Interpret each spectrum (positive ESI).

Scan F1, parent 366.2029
strong (>30%): 267.1345 [C13H19N2O4+ (loss of C5H9NO)] 201.1244 [C9H17N2O3+ (loss of C9H11NO2)] 173.1291 [C8H17N2O2+ (loss of C10H11NO3)] 166.0867 [C9H12NO2+] 159.0920 [C10H11N2+] 128.1076 [C7H14NO+] 86.0967 [C5H12N+] 72.0812 [C4H10N+]
medium (5-30%): 351.1347 221.1290 [C12H17N2O2+ (loss of C6H11NO3)] 207.1137 [C11H15N2O2+ (loss of C7H13NO3)] 202.1279 199.1817 [C11H23N2O+ (loss of C7H5NO4)] 183.1135 [C9H15N2O2+ (loss of C9H13NO3)] 174.1324 170.0605 [C11H8NO+ (loss of C7H20N2O4)] 155.1183 [C8H15N2O+] 147.1134 [C6H15N2O2+] 144.0814 [C10H10N+] 138.0923 [C8H12NO+] 136.0764 [C8H10NO+] 132.0815 [C9H10N+] 131.0821 [C5H11N2O2+] 130.0868 [C6H12NO2+] 130.0658 [C9H8N+] 129.1028 [C6H13N2O+] 124.0763 [C7H10NO+] 120.0813 [C8H10N+] 115.0872 [C5H11N2O+] 110.0717 [C5H8N3+] 84.0810 [C5H10N+] 84.0447 [C4H6NO+] 74.0604 [C3H8NO+] 70.0656 [C4H8N+] 60.0450 [C2H6NO+] 55.0548 [C4H7+]
Interpretation: C18H28N3O5+; most likely C18H27N3O5 as [M+H]+. No structure assigned. Class: Polypeptides. (p = 0.98). Retention time: 127 s.
Ranked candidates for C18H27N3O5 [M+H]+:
  0.48 Val-Thr-Phe, CC(C)C(N)C(=O)NC(C(=O)NC(Cc1ccccc1)C(=O)O)C(C)O
  0.04 Thr-Val-Phe, CC(C)C(NC(=O)C(N)C(C)O)C(=O)NC(Cc1ccccc1)C(=O)O
  0.48 none of these

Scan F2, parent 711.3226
strong (>30%): 249.1239 [C13H17N2O3+] 221.1289 [C12H17N2O2+] 120.0812 [C8H10N+] 86.0966 [C5H12N+]
medium (5-30%): 493.1939 245.0771 [C9H13N2O6+] 227.0665 [C9H11N2O5+] 222.1324 201.1243 [C9H17N2O3+] 177.1028 [C10H13N2O+] 176.1075 [C11H14NO+] 136.0764 [C8H10NO+] 101.0712 [C4H9N2O+] 84.0446 [C4H6NO+] 74.0604 [C3H8NO+]
Interpretation: C31H47N6O13+; most likely C31H46N6O13 as [M+H]+. No structure assigned. Class: Carboxylic acids and derivatives. (p = 0.97). Retention time: 128 s.

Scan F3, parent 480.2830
strong (>30%): 365.2189 [C18H29N4O4+ (loss of C5H9NO2)] 337.2242 [C17H29N4O3+ (loss of C6H9NO3)] 183.1500 [C10H19N2O+] 155.0820 [C7H11N2O2+] 136.0764 [C8H10NO+] 86.0967 [C5H12N+] 70.0655 [C4H8N+]
medium (5-30%): 480.2813 [C23H38N5O6+ precursor] 366.2227 338.2285 268.1660 [C13H22N3O3+] 252.1348 [C12H18N3O3+] 240.1712 [C12H22N3O2+] 229.1553 [C11H21N2O3+] 211.1450 [C11H19N2O2+] 184.1534 156.0853 127.0872 [C6H11N2O+] 120.0813 [C8H10N+] 116.0711 [C5H10NO2+] 110.0717 [C5H8N3+] 84.0447 [C4H6NO+] 72.0812 [C4H10N+] 71.0689
weak (<5%): 251.1508 [C12H19N4O2+] 223.1559 [C11H19N4O+] 185.1659 [C10H21N2O+] 102.0553 [C4H8NO2+]
Interpretation: C23H38N5O6+; most likely C23H37N5O6 as [M+H]+. No structure assigned. Class: Polypeptides. (p = 0.99). Retention time: 129 s.
Ranked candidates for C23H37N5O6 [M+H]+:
  0.45 CCC(C)C(NC(=O)C1CCCN1C(=O)CNC(=O)C1CCCN1)C(=O)N1CCCC1C(=O)O
  0.05 CC(C)CC(NC(=O)C1CCCN1C(=O)CNC(=O)C1CCCN1)C(=O)N1CCCC1C(=O)O (in silico)
  0.50 none of these

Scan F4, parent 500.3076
strong (>30%): 229.1551 [C11H21N2O3+] 86.0966 [C5H12N+] 72.0812 [C4H10N+] 70.0655 [C4H8N+]
medium (5-30%): 316.1878 [C14H26N3O5+ (loss of C9H16N2O2)] 272.1242 [C11H18N3O5+] 270.1814 [C13H24N3O3+] 230.1586 217.1187 [C9H17N2O4+] 215.1397 [C10H19N2O3+] 213.1605 [C11H21N2O2+] 211.1452 [C11H19N2O2+] 201.1245 [C9H17N2O3+] 185.1655 [C10H21N2O+] 185.1293 [C9H17N2O2+] 185.0927 [C8H13N2O3+] 183.1503 [C10H19N2O+] 173.1290 [C8H17N2O2+] 171.1132 [C8H15N2O2+] 157.1340 [C8H17N2O+] 157.0971 [C7H13N2O2+] 143.1185 [C7H15N2O+] 136.0763 [C8H10NO+] 132.1026 [C6H14NO2+] 129.1027 [C6H13N2O+] 110.0716 [C5H8N3+] 84.0447 [C4H6NO+]
weak (<5%): 272.1604 [C12H22N3O4+] 265.1592 [C19H21O+] 139.0874 [C7H11N2O+] 120.0812 [C8H10N+] 101.0712 [C4H9N2O+]
Interpretation: C23H42N5O7+; most likely C23H41N5O7 as [M+H]+. No structure assigned. Class: Polypeptides. (p = 0.99). Retention time: 138 s.

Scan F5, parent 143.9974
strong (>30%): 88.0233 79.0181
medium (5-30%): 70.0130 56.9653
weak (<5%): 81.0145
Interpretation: Unassigned. Retention time: 149 s.

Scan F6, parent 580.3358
strong (>30%): 235.1081 [C12H15N2O3+] 207.1135 [C11H15N2O2+] 86.0967 [C5H12N+]
medium (5-30%): 349.1956 348.1923 [C18H26N3O4+] 236.1119 233.1500 [C10H21N2O4+] 227.1756 [C12H23N2O2+] 215.1393 [C10H19N2O3+] 208.1171 199.1814 [C11H23N2O+] 120.0812 [C8H10N+]
weak (<5%): 303.1707 [C17H23N2O3+] 87.1000 70.0655 [C4H8N+]
Interpretation: C28H46N5O8+; most likely C28H45N5O8 as [M+H]+. No structure assigned. (p = 0.95). Retention time: 162 s.

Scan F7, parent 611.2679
strong (>30%): 479.2661 478.2630 353.2481 126.0225 [C2H8NO3S+]
medium (5-30%): 496.2733 354.2514 336.2408 335.2374 243.1747 [C17H23O+] 229.1591 [C16H21O+] 225.1642 [C17H21+] 211.1488 [C16H19+] 208.0645 [C7H14NO4S+] 175.1123 [C12H15O+] 149.0965 [C10H13O+] 133.1017 [C10H13+] 123.0809 [C8H11O+] 119.0859 [C9H11+]
weak (<5%): 480.2642 [C22H42NO8S+ (loss of C4H5NO2S)] 460.2527 368.1897 [C19H30NO4S+] 317.2268 311.2010 107.0858 [C8H11+]
Interpretation: C26H47N2O10S2+; most likely C26H43NO10S2 as [M+NH4]+. No structure assigned. Class: Steroids and steroid derivatives. (p = 0.96). Retention time: 171 s.
Ranked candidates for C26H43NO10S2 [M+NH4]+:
  0.10 Taurocholenate sulfate, CC(C=CC(=O)NCCS(=O)(=O)O)C1CCC2C3C(O)CC4CC(OS(=O)(=O)O)CCC4(C)C3CC(O)C12C
  0.07 CC(CCC(=O)NCCS(=O)(=O)O)C1CCC2C3C(OS(=O)(=O)O)CC4CC(=O)CCC4(C)C3CC(O)C12C (in silico)
  0.04 CC(CCC(=O)NCCS(=O)(=O)O)C1CCC2C3C(O)CC4CC(=O)CCC4(C)C3CC(OS(=O)(=O)O)C12C (in silico)
  0.79 none of these

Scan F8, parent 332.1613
strong (>30%): 332.1610 [C17H22N3O4+ precursor]
medium (5-30%): 314.1505 [C17H20N3O3+ (loss of H2O)] 301.1188 [C16H17N2O4+ (loss of CH5N)] 255.1132 [C15H15N2O2+ (loss of C2H7NO2)] 210.1134 [C11H16NO3+ (loss of C6H6N2O)] 209.1053 [C11H15NO3+•] 180.1024 [C10H14NO2+ (loss of C7H8N2O2)]
weak (<5%): 315.1963 315.1529 301.1547 288.1711 [C16H22N3O2+ (loss of CO2)] 287.2009 286.1558 [C16H20N3O2+ (loss of CH2O2)] 283.1085 [C16H15N2O3+ (loss of CH7NO)] 269.1905 267.1749 256.1172 251.1794 244.0717 [C12H10N3O3+ (loss of C5H12O)] 227.1182 [C14H15N2O+ (loss of C3H7NO3)] 212.0825 [C12H10N3O+ (loss of C5H12O3)] 194.0821 [C10H12NO3+ (loss of C7H10N2O)] 164.1075 [C10H14NO+ (loss of C7H8N2O3)] 159.1169 [C12H15+ (loss of C5H7N3O4)] 149.0965 [C10H13O+ (loss of C7H9N3O3)] 147.1173 [C11H15+ (loss of C6H7N3O4)] 147.0809 [C10H11O+ (loss of C7H11N3O3)] 145.1017 [C11H13+ (loss of C6H9N3O4)] 138.0555 [C7H8NO2+ (loss of C10H14N2O2)] 121.1017 [C9H13+] 109.1016 [C8H13+] 107.0858 [C8H11+] 95.0857 [C7H11+] 93.0701 [C7H9+] 86.0966 [C5H12N+] 81.0702 [C6H9+]
Interpretation: C17H22N3O4+; most likely C17H21N3O4 as [M+H]+. No structure assigned. (p = 0.83). Retention time: 175 s.
Ranked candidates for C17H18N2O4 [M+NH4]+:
  0.18 DMCM, CCc1c(C(=O)OC)ncc2[nH]c3cc(OC)c(OC)cc3c12
  0.82 none of these

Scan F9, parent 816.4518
strong (>30%): 229.1551 [C11H21N2O3+] 136.0763 [C8H10NO+] 70.0655 [C4H8N+]
medium (5-30%): 425.2764 392.1823 [C19H26N3O6+] 293.1136 [C14H17N2O5+] 265.1187 [C13H17N2O4+] 230.1587 197.1294 [C10H17N2O2+] 169.1339 [C9H17N2O+] 72.0811 [C4H10N+]
weak (<5%): 489.2359
Interpretation: C40H62N7O11+; most likely C40H61N7O11 as [M+H]+. No structure assigned. Class: Carboxylic acids and derivatives. (p = 0.91). Retention time: 176 s.

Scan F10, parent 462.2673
strong (>30%): 462.2681 [C26H40NO4S+ precursor] 337.2532 [C24H33O+ (loss of C2H7NO3S)] 319.2426 [C24H31+ (loss of C2H9NO4S)] 126.0225 [C2H8NO3S+]
medium (5-30%): 338.2564 320.2461 308.1135 290.1023 241.1954 [C18H25+] 227.1798 [C17H23+] 227.1435 [C16H19O+] 225.1641 [C17H21+] 213.1645 [C16H21+] 211.1488 [C16H19+] 209.1332 [C16H17+] 208.0645 [C7H14NO4S+] 199.1490 [C15H19+] 185.1333 [C14H17+] 183.1176 [C14H15+] 173.1330 [C13H17+] 171.1172 [C13H15+] 161.1328 [C12H17+] 159.1172 [C12H15+] 157.1015 [C12H13+] 147.1174 [C11H15+] 145.1017 [C11H13+] 133.1018 [C10H13+] 131.0862 [C10H11+] 121.1017 [C9H13+] 119.0860 [C9H11+] 109.1015 [C8H13+] 107.0858 [C8H11+] 105.0702 [C8H9+] 95.0858 93.0701 81.0702
Interpretation: Level 3: related to the [M+H-2H2O]+ ion of Taurodeoxycholic acid, CC(CCC(=O)NCCS(=O)(=O)O)C1CCC2C3CCC4CC(O)CCC4(C)C3CC(O)C12C, with -H2 (-2.0157 Da). That gives C26H40NO4S+. The link is tentative. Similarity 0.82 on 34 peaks. Retention time: 180 s.

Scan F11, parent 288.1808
strong (>30%): 253.1440 [C14H21O4+ (loss of H2O + NH3)] 235.1334 [C14H19O3+ (loss of 2 H2O + NH3)] 207.1387 [C13H19O2+ (loss of CH7NO3)]
medium (5-30%): 271.1544 [C14H23O5+ (loss of NH3)] 254.1472 236.1366 217.1228 [C14H17O2+ (loss of H9NO3)] 209.1539 [C13H21O2+ (loss of CH5NO3)] 208.1421 191.1438 [C13H19O+ (loss of CH7NO4)] 189.1281 [C13H17O+ (loss of CH9NO4)] 189.1132 [C9H17O4+ (loss of C5H9NO)] 173.1332 [C13H17+ (loss of CH9NO5)] 171.1173 [C13H15+ (loss of CH11NO5)] 164.0709 161.1327 [C12H17+ (loss of C2H9NO5)] 153.0916 [C9H13O2+ (loss of C5H13NO3)] 149.1330 [C11H17+ (loss of C3H9NO5)] 147.1173 [C11H15+ (loss of C3H11NO5)] 145.1019 [C11H13+ (loss of C3H13NO5)] 135.1174 [C10H15+ (loss of C4H11NO5)] 133.1018 [C10H13+ (loss of C4H13NO5)] 131.0863 [C10H11+ (loss of C4H15NO5)] 129.0704 [C10H9+ (loss of C4H17NO5)] 125.0966 [C8H13O+ (loss of C6H13NO4)] 121.1017 [C9H13+ (loss of C5H13NO5)] 107.0859 [C8H11+ (loss of C6H15NO5)] 106.0655 105.0702 [C8H9+ (loss of C6H17NO5)] 97.1015 [C7H13+ (loss of C7H13NO5)] 95.0858 [C7H11+ (loss of C7H15NO5)] 93.0701 [C7H9+ (loss of C7H17NO5)] 91.0543 [C7H7+ (loss of C7H19NO5)] 81.0702 [C6H9+] 79.0546 [C6H7+] 67.0547 [C5H7+]
Interpretation: C14H26NO5+; most likely C14H22O5 as [M+NH4]+. No structure assigned. (p = 0.98). Retention time: 199 s.

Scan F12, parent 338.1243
strong (>30%): 338.1241 [C16H20NO7+ precursor] 292.1185 [C15H18NO5+ (loss of CH2O2)] 246.1129 [C14H16NO3+ (loss of C2H4O4)]
medium (5-30%): 320.1497 320.1136 [C16H18NO6+ (loss of H2O)] 306.1335 293.1220 288.1230 274.1084 [C15H16NO4+ (loss of CH2O2 + H2O)] 260.1284 [C15H18NO3+ (loss of CH2O4)] 224.0922 [C11H14NO4+ (loss of C5H6O3)] 210.1136 [C11H16NO3+ (loss of C5H4O4)] 209.1051 [C11H15NO3+•] 206.0823 [C11H12NO3+ (loss of C5H8O4)] 194.0821 [C10H12NO3+ (loss of C6H8O4)] 192.1027 [C11H14NO2+ (loss of C5H6O5)] 192.0665 [C10H10NO3+ (loss of C6H10O4)] 181.0741 [C9H11NO3+•] 180.1026 [C10H14NO2+ (loss of C6H6O5)] 164.0708 [C9H10NO2+ (loss of C7H10O5)] 95.0858 [C7H11+] 81.0701 [C6H9+]
weak (<5%): 275.2015 273.2223 247.1161 173.1331 [C13H17+ (loss of C3H3NO7)] 159.1169 [C12H15+ (loss of C4H5NO7)] 145.1018 [C11H13+ (loss of C5H7NO7)] 133.1018 [C10H13+] 125.0966 [C8H13O+] 121.1016 [C9H13+] 119.0860 [C9H11+] 109.1015 [C8H13+] 107.0858 [C8H11+] 105.0700 [C8H9+] 101.0237 [C4H5O3+]
Interpretation: Ion formula C16H20NO7+; adduct and structure open. (p = 0.99). Retention time: 201 s.

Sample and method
Species: Mus musculus
MS platform: Q-Exactive
This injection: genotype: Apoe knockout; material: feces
Study: ApoEKO IHC mousegut
